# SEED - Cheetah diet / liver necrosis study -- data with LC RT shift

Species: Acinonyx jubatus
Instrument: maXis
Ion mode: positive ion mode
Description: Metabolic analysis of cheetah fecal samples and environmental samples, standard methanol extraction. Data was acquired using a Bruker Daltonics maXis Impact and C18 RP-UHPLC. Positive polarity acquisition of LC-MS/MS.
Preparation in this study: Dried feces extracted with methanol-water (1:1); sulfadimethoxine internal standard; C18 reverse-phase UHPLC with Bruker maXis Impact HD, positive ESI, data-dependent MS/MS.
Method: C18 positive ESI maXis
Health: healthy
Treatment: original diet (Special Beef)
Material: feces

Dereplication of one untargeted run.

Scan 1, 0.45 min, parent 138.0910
77.0388 43 C6H5+ (loss of C2H7NO)
78.0430 8
82.0388 9
91.0545 72 C7H7+ (loss of CH5NO)
93.0694 21 C7H9+ (loss of CH3NO)
94.0422 14 C6H6O+•
95.0489 13 C6H7O+ (loss of C2H5N)
102.0459 13 C8H6+•
103.0542 100 C8H7+ (loss of H2O + NH3)
105.0448 14
110.0348 25
112.0432 7
119.0350 30
121.0650 43 C8H9O+ (loss of NH3)
Result: Ion formula C8H12NO+; adduct and structure open. Class: Benzene and substituted derivatives.

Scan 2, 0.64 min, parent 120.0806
65.0360 2
77.0385 25 C6H5+ (loss of C2H5N)
78.0424 4
81.0331 5
91.0541 50 C7H7+ (loss of CH3N)
92.0592 5
93.0695 4
95.0497 10
102.0467 8
103.0541 100 C8H7+ (loss of NH3)
104.0570 13
105.0445 6
118.0637 7
120.0812 14 C8H10N+ precursor
Result: Ion formula C8H10N+; adduct and structure open.

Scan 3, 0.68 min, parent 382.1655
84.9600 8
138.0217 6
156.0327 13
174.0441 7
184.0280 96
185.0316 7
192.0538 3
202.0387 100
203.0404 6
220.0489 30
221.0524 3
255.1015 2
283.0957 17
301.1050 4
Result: Not annotated.

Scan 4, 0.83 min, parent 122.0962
77.0386 40 C6H5+ (loss of C2H7N)
78.0414 3
79.0543 43 C6H7+ (loss of C2H5N)
80.0572 3
81.0342 3
95.0488 6
102.0457 2
103.0540 74
104.0580 8
105.0448 6
105.0696 100 C8H9+ (loss of NH3)
106.0725 12
Result: Ion formula C8H12N+; adduct and structure open. May be an in-source fragment.

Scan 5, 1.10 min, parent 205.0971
91.0542 8 C7H7+ (loss of C4H6N2O2)
115.0537 18 C9H7+ (loss of C2H6N2O2)
117.0585 13
118.0649 100 C8H8N+ (loss of C3H5NO2)
130.0652 14 C9H8N+ indolylmethyl (quinolinium)
132.0805 29 C9H10N+ (loss of C2H3NO2)
142.0653 22 C10H8N+ (loss of CH5NO2)
143.0725 43 C10H9N+•
144.0803 42 C10H10N+ (loss of CH3NO2)
146.0599 98 C9H8NO+ (loss of C2H5NO)
147.0628 7
159.0919 13 C10H11N2+ tryptophan immonium
170.0603 19 C11H8NO+ (loss of H2O + NH3)
188.0704 14 C11H10NO2+ (loss of NH3)
Result: [M+H]+, C11H12N2O2, NC(Cc1c[nH]c2ccccc12)C(=O)O, Tryptophan [level 2] No standard was run, so an isomer is possible.

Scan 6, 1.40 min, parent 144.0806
89.0380 5 C7H5+ (loss of C3H5N)
90.0462 4
91.0543 24 C7H7+ (loss of C3H3N)
103.0541 10 C8H7+ (loss of C2H3N)
115.0540 78 C9H7+ (loss of CH3N)
116.0601 14
117.0586 51
118.0649 7 C8H8N+ (loss of C2H2)
126.0456 3
127.0538 18 C10H7+ (loss of NH3)
128.0521 10
129.0552 4
142.0650 15
144.0800 100 C10H10N+ precursor
Result: Ion formula C10H10N+; adduct and structure open.

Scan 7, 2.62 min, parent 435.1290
107.0488 32 C7H7O+
195.0768 18
223.0755 57 C15H11O2+
239.0697 77 C15H11O3+ (loss of C6H12O7)
241.0860 58 C15H13O3+ (loss of C6H10O7)
251.0714 22
265.0867 29
267.0656 19 C16H11O4+ (loss of C5H12O6)
269.0805 100 C16H13O4+ (loss of C5H10O6)
293.0802 41 C18H13O4+ (loss of C3H10O6)
297.0764 37 C17H13O5+ (loss of C4H10O5)
323.0903 20 C19H15O5+ (loss of C2H8O5)
335.0898 19 C20H15O5+ (loss of CH8O5)
353.1028 18 C20H17O6+ (loss of CH6O4)
Result: Likely formula C21H22O10 ([M+H]+, ion C21H23O10+).
Possible structures for C21H22O10 [M+H]+ (probability): O=C1c2ccc(O)c(C3OC(CO)C(O)C(O)C3O)c2OC1(O)Cc1ccc(O)cc1 (0.24); not listed (0.76)

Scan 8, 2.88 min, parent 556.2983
70.0646 6 C4H8N+
72.0814 7 C4H10N+
116.0702 12 C5H10NO2+
120.0805 4 C8H10N+
167.0797 3
173.0918 4
209.0917 19 C10H13N2O3+
213.1233 100 C10H17N2O3+
214.1261 14
227.1020 33 C10H15N2O4+
228.1047 5
245.1143 4
326.1732 5
344.1838 3
Result: Likely formula C25H41N5O9 ([M+H]+, ion C25H42N5O9+).
Possible structures for C25H41N5O9 [M+H]+ (probability): CC(=O)NC(C(=O)NC(C(=O)NC(C(=O)N1CCCC1C(=O)N1CCCC1C(=O)O)C(C)C)C(C)O)C(C)O (in silico) (0.21); not listed (0.79)

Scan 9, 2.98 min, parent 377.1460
86.0962 9 C5H12N+
120.0803 3
136.0778 2
172.0862 16 C10H10N3+
175.1175 3
198.0670 9
199.0685 3
200.0806 8
215.1402 2
216.0771 15 C11H10N3O2+ (loss of C6H11NO4)
243.0876 100 C12H11N4O2+ (loss of C5H10O4)
244.0906 14
359.1347 3
377.1455 25 C17H21N4O6+ precursor
Result: Best structure, with high confidence: Riboflavin, Cc1cc2nc3c(=O)[nH]c(=O)nc-3n(CC(O)C(O)C(O)CO)c2cc1C (C17H20N4O6, [M+H]+).
Possible structures for C17H20N4O6 [M+H]+ (probability): Riboflavin, Cc1cc2nc3c(=O)[nH]c(=O)nc-3n(CC(O)C(O)C(O)CO)c2cc1C (0.92); not listed (0.08)

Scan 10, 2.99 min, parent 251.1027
88.0395 6 C3H6NO2+ (loss of C9H9NO2)
94.0646 10 C6H8N+ (loss of C6H7NO4)
99.0081 5 C4H3O3+ (loss of C8H12N2O)
104.0482 3
118.0652 7
120.0444 16 C7H6NO+ (loss of C5H9NO3)
132.0437 12 C8H6NO+ (loss of C4H9NO3)
136.0742 10
146.0600 100 C9H8NO+ (loss of C3H7NO3)
147.0634 17
150.0536 5
174.0547 31 C10H8NO2+ (loss of C2H7NO2)
175.0590 5
192.0652 6 C10H10NO3+ (loss of C2H5NO)
Result: C12H14N2O4, [M+H]+: CC(=O)NC(CC(=O)c1ccccc1N)C(=O)O or an isomer (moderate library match).

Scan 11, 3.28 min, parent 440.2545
72.0809 5 C4H10N+
107.0494 6
119.0499 11 C8H7O+
147.0441 100 C9H7O2+
148.0474 9
205.1320 6
206.1173 88 C12H16NO2+
207.1213 16
218.1170 6
223.1442 8 C12H19N2O2+
277.1909 26 C16H25N2O2+ (loss of C9H9NO2)
294.2182 32 C16H28N3O2+ (loss of C9H6O2)
295.2235 5
440.2525 14 C25H34N3O4+ precursor
Result: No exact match. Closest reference: Dicoumaroyl Spermidine, O=C(C=Cc1ccc(O)cc1)NCCCCNCCCNC(=O)C=Cc1ccc(O)cc1 ([M+H]+ 438.2387), shifted by +2.0157 (+H2). Formula C25H33N3O4, [M+H]+. Suggests two more hydrogens (a reduced form). The formula is firmer than the structure.

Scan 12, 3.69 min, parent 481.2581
85.0285 33 C4H5O2+
126.0215 48 C2H8NO3S+
144.1018 16 C7H14NO2+
149.1324 22 C11H17+
167.1437 17 C11H19O+
213.1490 20 C12H21O3+
231.1593 25 C12H23O4+
269.1745 16 C15H25O4+
302.1420 23 C14H24NO4S+ (loss of C7H17NO4)
320.1532 10 C14H26NO5S+ (loss of C7H15NO3)
355.2594 15 C19H35N2O4+ (loss of C2H6O4S)
356.2440 100 C19H34NO5+ (loss of C2H7NO3S)
357.2471 23
481.2578 79 C21H41N2O8S+ precursor
Result: Likely formula C21H40N2O8S ([M+H]+, ion C21H41N2O8S+). Class: Fatty Acyls.
Possible structures for C21H40N2O8S [M+H]+ (probability): C[N+](C)(C)CC(CC(=O)[O-])OC(=O)CCCCCCCCCCC(=O)NCCS(=O)(=O)O (in silico) (0.22); not listed (0.78)

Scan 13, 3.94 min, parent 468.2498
110.0718 2
126.0219 3
156.0775 2
271.1453 3
283.1456 2
285.1605 21 C17H21N2O2+ (loss of C9H13NO3)
286.1631 4
343.1669 22
344.1736 100 C19H24N2O4+•
345.1768 24
346.1788 3
468.2493 8 C26H34N3O5+ precursor
Result: Ion formula C26H34N3O5+; adduct and structure open. May be an in-source fragment.

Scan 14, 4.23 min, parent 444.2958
85.0284 7 C4H5O2+
99.0801 14 C6H11O+
109.0644 8 C7H9O+
123.0806 8 C8H11O+
144.1018 12 C7H14NO2+
151.0756 10 C9H11O2+
155.1059 16 C9H15O2+
205.1589 11 C14H21O+
219.1744 6 C15H23O+
223.1688 31 C14H23O2+
253.1066 29
367.2115 9 C20H31O6+ (loss of C3H11NO)
426.2855 11 C23H40NO6+ (loss of H2O)
444.2956 100 C23H42NO7+ precursor
Result: Tentative composition C23H42NO7+.

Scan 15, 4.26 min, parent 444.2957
85.0280 12 C4H5O2+
95.0846 8 C7H11+
99.0803 19 C6H11O+
109.0641 12 C7H9O+
109.1017 8 C8H13+
121.1004 9 C9H13+
144.1018 18 C7H14NO2+
155.1073 17 C9H15O2+
205.1577 14 C14H21O+
223.1695 34 C14H23O2+
253.1074 33
367.2110 9 C20H31O6+ (loss of C3H11NO)
426.2857 16 C23H40NO6+ (loss of H2O)
444.2958 100 C23H42NO7+ precursor
Result: Tentative composition C23H42NO7+.

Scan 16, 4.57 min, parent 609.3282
124.0760 6 C7H10NO+
180.1015 100 C10H14NO2+
181.1064 13
303.1694 48 C17H23N2O3+
304.1705 8
427.2153 8
445.2239 10 C26H29N4O3+ (loss of C7H16O4)
463.2404 12
525.1839 37
526.1942 10
543.1949 40
544.1975 10
545.1956 6
561.2040 8
Result: Likely formula C33H44N4O7 ([M+H]+, ion C33H45N4O7+). Class: Tetrapyrroles and derivatives.
Possible structures for C33H44N4O7 [M+H]+ (probability): CCC1=C(C)C(Cc2[nH]c(Cc3[nH]c(CC4NC(=O)C(C)=C4CCO)c(C)c3CCC(=O)O)c(CCC(=O)O)c2C)NC1=O (0.23); CC=C1C(=O)NC(Cc2[nH]c(Cc3[nH]c(=CC4NC(=O)C(C)C4CC)c(=CO)c3CCC(=O)O)c(CCC(=O)O)c2C)C1C (0.06); CCC1C(=O)NC(Cc2[nH]c(Cc3[nH]c(C=C4NC(=O)C(C)C4CC)c(C)c3CCC(=O)O)c(CCC(=O)O)c2C)C1=CO (0.05); not listed (0.66)

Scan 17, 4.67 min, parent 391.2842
105.0699 14 C8H9+
107.0853 14 C8H11+
119.0860 15 C9H11+
131.0849 14 C10H11+
133.1015 14 C10H13+
145.1001 19 C11H13+
147.1165 32 C11H15+
159.1169 27 C12H15+
161.1327 14 C12H17+
173.1328 14 C13H17+
213.1639 30 C16H21+ (loss of C8H18O4)
337.2512 26 C24H33O+ (loss of 3 H2O)
355.2625 100 C24H35O2+ (loss of 2 H2O)
356.2668 31
Result: [M+H-H2O]+, C24H40O5, CC(CCC(=O)O)C1CCC2C3C(O)CC4CC(O)CCC4(C)C3CC(O)C12C, cholic acid [level 2] The isomer 3a,4b,7a-trihydroxy-5b-cholanoic acid (CC(CCC(=O)O)C1CCC2C3C(O)CC4C(O)C(O)CCC4(C)C3CCC12C) fits about as well.

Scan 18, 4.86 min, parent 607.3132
148.0751 30 C9H10NO+
166.0860 100 C9H12NO2+
167.0909 10
180.1019 96 C10H14NO2+
181.1040 10
273.1604 13 C16H21N2O2+
287.1394 21 C16H19N2O3+
288.1413 7
291.1703 27 C16H23N2O3+
301.1515 7
303.1704 47 C17H23N2O3+
305.1511 31 C19H19N3O+•
359.1616 8
482.2238 10
Result: Likely formula C33H42N4O7 ([M+H]+, ion C33H43N4O7+).

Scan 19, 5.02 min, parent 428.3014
85.0283 31 C4H5O2+
93.0685 8
95.0864 9
107.0843 10
121.1012 11 C9H13+
135.1172 9 C10H15+
144.1026 13 C7H14NO2+
147.1159 14 C11H15+
203.1765 8
225.1845 11 C14H25O2+
231.1741 8 C16H23O+ (loss of C7H19NO5)
249.1857 47
351.2178 7
428.3004 100 C23H42NO6+ precursor
Result: Fragments are those of a acylcarnitine. Mass fits CAR 16:2;O2, C23H41NO6, as [M+H]+. Only the carbons, unsaturation and extra oxygens of the chain are known.

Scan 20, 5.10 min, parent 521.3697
109.0758 14 C6H9N2+
126.1018 11 C6H12N3+
148.0042 11
170.0927 60 C7H12N3O2+
197.1391 21 C9H17N4O+
224.1019 11 C10H14N3O3+
241.1302 87
242.1303 11 C16H18O2+•
459.3702 8 C27H47N4O2+ (loss of CH2O3)
503.3598 69 C28H47N4O4+ (loss of H2O)
504.3626 32
505.3616 7
519.3199 10
521.3683 100 C28H49N4O5+ precursor
Result: Likely formula C28H48N4O5 ([M+H]+, ion C28H49N4O5+).
Possible structures for C28H48N4O5 [M+H]+ (probability): CCCCCCC(O)CC=CCCCCCCCC(=O)NCCC(=O)NC(Cc1cncn1C)C(=O)O (in silico) (0.14); not listed (0.86)

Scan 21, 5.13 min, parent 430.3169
85.0289 14 C4H5O2+
95.0850 10 C7H11+
97.0641 9 C6H9O+
107.0861 10 C8H11+
109.1009 24 C8H13+
121.1005 25 C9H13+
135.1156 29
136.1215 8
144.1007 12 C7H14NO2+
149.1328 9 C11H17+
191.1792 31 C14H23+
209.1909 16
353.2308 13 C20H33O5+ (loss of C3H11NO)
430.3169 100 C23H44NO6+ precursor
Result: Level 3: CAR 16:1;O2 | C23H43NO6 | [M+H]+. Only the carbons, unsaturation and extra oxygens of the chain are known.

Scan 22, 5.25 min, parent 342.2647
85.0285 27 C4H5O2+
97.1006 2
109.1012 4 C8H13+
144.1014 2
157.0511 5
181.1599 2
183.1743 7 C12H23O+ (loss of C7H13NO3)
199.1706 3
240.2325 100 C15H30NO+ (loss of C4H6O3)
241.2361 15
283.1902 6 C16H27O4+ (loss of C3H9N)
342.2639 10 C19H36NO4+ precursor
Result: Ion formula C19H36NO4+; adduct and structure open.

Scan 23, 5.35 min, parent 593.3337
124.0759 5 C7H10NO+
180.1018 100 C10H14NO2+
181.1053 12
301.1549 3
303.1699 57 C17H23N2O3+
304.1743 12
343.1662 14 C22H21N3O+•
344.1729 12 C19H24N2O4+•
468.2492 12 C26H34N3O5+ (loss of C7H11NO)
469.2516 5
511.2016 3
529.2151 2
Result: Likely formula C33H44N4O6 ([M+H]+, ion C33H45N4O6+). Class: Tetrapyrroles and derivatives.
Possible structures for C33H44N4O6 [M+H]+ (probability): Urobilinogen, CCC1=C(C)C(Cc2[nH]c(Cc3[nH]c(CC4NC(=O)C(C)=C4CC)c(C)c3CCC(=O)O)c(CCC(=O)O)c2C)NC1=O (0.47); CCC1=C(C)C(Cc2[nH]c(Cc3[nH]c(CC4NC(=O)C(CC)=C4C)c(C)c3CCC(=O)O)c(CCC(=O)O)c2C)NC1=O (0.14); not listed (0.39)

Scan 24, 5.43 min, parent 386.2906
67.0545 8 C5H7+
81.0700 16 C6H9+
83.0844 12 C6H11+
85.0290 18 C4H5O2+
95.0860 86 C7H11+
96.0882 8
109.1005 87 C8H13+
123.1164 20 C9H15+
144.1028 24
145.1008 8 C11H13+
165.1633 38 C12H21+
183.1741 44 C12H23O+
184.1768 8
386.2893 100 C21H40NO5+ precursor
Result: Ion formula C21H40NO5+; adduct and structure open.

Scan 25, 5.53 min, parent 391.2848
121.1007 31 C9H13+
133.1006 37 C10H13+
145.1013 42 C11H13+
147.1167 65 C11H15+
159.1165 39 C12H15+
161.1322 66 C12H17+
199.1479 41 C15H19+ (loss of C9H20O4)
201.1631 39 C15H21+ (loss of C9H18O4)
213.1634 32 C16H21+ (loss of C8H18O4)
215.1792 62 C16H23+ (loss of C8H16O4)
309.2569 69 C23H33+ (loss of CH6O4)
327.2684 78 C23H35O+ (loss of CH2O2 + H2O)
337.2530 49 C24H33O+ (loss of 3 H2O)
355.2628 100 C24H35O2+ (loss of 2 H2O)
Result: 12-Ketolithocholic acid, C24H38O4, [M+H]+, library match (level 2). SMILES C12(C)CCC(O)CC1CCC1C2CC(=O)C2(C)C(C(C)CCC(=O)O)CCC12

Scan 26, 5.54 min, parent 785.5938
135.1160 5 C10H15+
175.1470 4
189.1624 4
327.2708 4
339.2705 7
355.2639 13 C24H35O2+
356.2691 5
356.2902 5
357.2787 100 C24H37O2+
358.2811 30
373.2746 14 C24H37O3+
374.2775 4
375.2899 7 C24H39O3+
391.2859 9
Result: Ion formula C48H81O8+; adduct and structure open.
Possible structures for C24H40O4 [2M+H]+ (probability): Deoxycholic acid, CC(CCC(=O)O)C1CCC2C3CCC4CC(O)CCC4(C)C3CC(O)C12C (0.30); ChenoDeoxyCholic acid, CC(CCC(=O)O)C1CCC2C3C(O)CC4CC(O)CCC4(C)C3CCC12C (0.13); Hyodeoxycholic acid, CC(CCC(=O)O)C1CCC2C3CC(O)C4CC(O)CCC4(C)C3CCC12C (0.05); CC(CCC(=O)O)C1CCC2C3CCC4CC(O)CCC4(C)C3C(O)CC12C (0.04); 1beta,3alpha-Dihydroxy-5beta-cholan-24-oic Acid, CC(CCC(=O)O)C1CCC2C3CCC4CC(O)CC(O)C4(C)C3CCC12C (0.03); not listed (0.45)

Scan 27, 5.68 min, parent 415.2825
109.1007 18 C8H13+
121.1000 17
133.1009 16 C10H13+
135.1169 34 C10H15+
147.1164 33 C11H15+
161.1328 22 C12H17+
175.1475 16 C13H19+
215.1798 22 C16H23+
247.1692 16 C16H23O2+ (loss of C8H17NaO2)
261.1855 19 C17H25O2+ (loss of C7H15NaO2)
339.2687 20 C24H35O+ (loss of H5NaO3)
357.2779 100 C24H37O2+ (loss of H3NaO2)
358.2808 18
415.2811 68 C24H40NaO4+ precursor
Result: [M+Na]+ of C24H40O4: ChenoDeoxyCholic acid, CC(CCC(=O)O)C1CCC2C3C(O)CC4CC(O)CCC4(C)C3CCC12C, or an isomer much like it. Class: Steroids and steroid derivatives.
Possible structures for C24H40O4 [M+Na]+ (probability): Deoxycholic acid, CC(CCC(=O)O)C1CCC2C3CCC4CC(O)CCC4(C)C3CC(O)C12C (0.30); ChenoDeoxyCholic acid, CC(CCC(=O)O)C1CCC2C3C(O)CC4CC(O)CCC4(C)C3CCC12C (0.06); CC(CCC(=O)O)C1CCC2C3CCC4CC(O)CCC4(C)C3C(O)CC12C (0.05); Hyodeoxycholic acid, CC(CCC(=O)O)C1CCC2C3CC(O)C4CC(O)CCC4(C)C3CCC12C (0.03); not listed (0.56)

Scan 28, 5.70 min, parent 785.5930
135.1166 4 C10H15+
161.1328 3
175.1473 2
215.1780 2
221.1547 3
247.1693 3
261.1854 2
321.2586 3
339.2691 16 C24H35O+
340.2722 4
357.2792 100 C24H37O2+
358.2825 27
359.2863 3
375.2899 8 C24H39O3+
Result: Ion formula C48H81O8+; adduct and structure open.
Possible structures for C24H40O4 [2M+H]+ (probability): Deoxycholic acid, CC(CCC(=O)O)C1CCC2C3CCC4CC(O)CCC4(C)C3CC(O)C12C (0.30); ChenoDeoxyCholic acid, CC(CCC(=O)O)C1CCC2C3C(O)CC4CC(O)CCC4(C)C3CCC12C (0.13); Hyodeoxycholic acid, CC(CCC(=O)O)C1CCC2C3CC(O)C4CC(O)CCC4(C)C3CCC12C (0.05); CC(CCC(=O)O)C1CCC2C3CCC4CC(O)CCC4(C)C3C(O)CC12C (0.04); 1beta,3alpha-Dihydroxy-5beta-cholan-24-oic Acid, CC(CCC(=O)O)C1CCC2C3CCC4CC(O)CC(O)C4(C)C3CCC12C (0.03); not listed (0.45)

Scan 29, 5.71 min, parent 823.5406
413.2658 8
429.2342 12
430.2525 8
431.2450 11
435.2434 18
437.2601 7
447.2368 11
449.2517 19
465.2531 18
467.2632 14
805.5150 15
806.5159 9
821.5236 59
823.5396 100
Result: No confident match or formula.

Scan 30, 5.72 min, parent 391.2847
145.1010 59 C11H13+
147.1165 16 C11H15+
149.1325 22 C11H17+
159.1169 14 C12H15+
199.1481 26 C15H19+ (loss of C9H20O4)
201.1638 19 C15H21+ (loss of C9H18O4)
213.1643 18 C16H21+ (loss of C8H18O4)
215.1793 22 C16H23+ (loss of C8H16O4)
227.1797 12 C17H23+ (loss of C7H16O4)
309.2577 100 C23H33+ (loss of CH6O4)
310.2609 24
337.2525 22 C24H33O+ (loss of 3 H2O)
355.2630 48 C24H35O2+ (loss of 2 H2O)
356.2665 12
Result: Putatively 12-Ketolithocholic acid (C24H38O4, [M+H]+): CC(CCC(=O)O)C1CCC2C3CCC4CC(O)CCC4(C)C3CC(=O)C12C A positional isomer or stereoisomer could give the same spectrum.

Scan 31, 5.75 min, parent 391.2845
145.1011 66 C11H13+
147.1165 19 C11H15+
149.1324 25 C11H17+
159.1169 17 C12H15+
161.1325 13 C12H17+
199.1483 29 C15H19+ (loss of C9H20O4)
201.1636 17 C15H21+ (loss of C9H18O4)
213.1639 20 C16H21+ (loss of C8H18O4)
215.1792 22 C16H23+ (loss of C8H16O4)
227.1794 13 C17H23+ (loss of C7H16O4)
309.2578 100 C23H33+ (loss of CH6O4)
310.2607 24
337.2523 21 C24H33O+ (loss of 3 H2O)
355.2633 49 C24H35O2+ (loss of 2 H2O)
Result: [M+H]+, C24H38O4, CC(CCC(=O)O)C1CCC2C3CCC4CC(O)CCC4(C)C3CC(=O)C12C, 12-Ketolithocholic acid [level 2] A positional isomer or stereoisomer could give the same spectrum.

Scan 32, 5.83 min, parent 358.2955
85.0283 100 C4H5O2+
86.0321 3
144.1019 13 C7H14NO2+
197.1898 8 C13H25O+ (loss of C7H15NO3)
299.2202 14 C17H31O4+ (loss of C3H9N)
358.2951 32 C20H40NO4+ precursor
Result: CAR 13:0, C20H39NO4, [M+H]+; acylcarnitine by its class-specific fragments. Branching and the place of the chain on the backbone are not determined.

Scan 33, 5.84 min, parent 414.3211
85.0282 84 C4H5O2+
95.0856 17 C7H11+
107.0866 15
109.1013 18 C8H13+
119.0854 36 C9H11+
135.1169 26 C10H15+
144.1007 32
145.0500 27 C6H9O4+
149.1338 11
191.1802 24 C14H23+
211.1467 11
395.2941 17
412.3072 60
414.3199 100 C23H44NO5+ precursor
Result: Ion formula C23H44NO5+; adduct and structure open.
